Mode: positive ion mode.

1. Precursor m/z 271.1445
144.0806 -> 494 = C10H10N+
154.0641 -> 312
155.0725 -> 254 = C11H9N+•
168.0787 -> 152
183.0923 -> 328 = C12H11N2+ (loss of C4H8O2)
184.0983 -> 218
185.1067 -> 493 = C12H13N2+ (loss of C4H6O2)
238.1094 -> 190 = C15H14N2O+•
253.1339 -> 180 = C16H17N2O+ (loss of H2O)
271.1435 -> 999 = C16H19N2O2+ precursor
Result: Likely formula C16H18N2O2 ([M+H]+, ion C16H19N2O2+). Estimated probability 0.90. Retention 9.4 min.

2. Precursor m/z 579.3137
188.0701 -> 103 = C11H10NO2+
279.1668 -> 22
300.1946 -> 36
301.1275 -> 198 = C13H18N4NaO3+
301.1507 -> 999
302.1609 -> 27
Result: Composition C30H44N4NaO6+; not identified further. Likely class: Carboxylic acids and derivatives. Estimated probability 0.94. Retention 9.2 min.

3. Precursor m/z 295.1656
56.0536 -> 52
74.0619 -> 160
77.0402 -> 100
103.0534 -> 182 = C8H7+
120.0813 -> 999 = C8H10N+
130.0857 -> 247 = C6H12NO2+
148.0959 -> 352 = C6H14NO3+
158.0834 -> 118 = C10H10N2+•
176.1031 -> 74
295.1667 -> 83 = C15H23N2O4+ precursor
Result: Likely formula C15H22N2O4 ([M+H]+, ion C15H23N2O4+). Likely class: Carboxylic acids and derivatives. Estimated probability 0.99. Retention 9.4 min.
Candidates for C15H22N2O4 [M+H]+, with the chance of each: CCOC(=O)C(NC(=O)C(N)Cc1ccccc1)C(C)O (in silico) (0.21); CC1OC(CO)C(NC(=O)C(N)Cc2ccccc2)C1O (0.05); none of these (0.74)

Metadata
Source given for the study: vinegar
Instrument: Agilent 5977B,  TripleTOF5600
Run details: material: commercial vinegar
Title: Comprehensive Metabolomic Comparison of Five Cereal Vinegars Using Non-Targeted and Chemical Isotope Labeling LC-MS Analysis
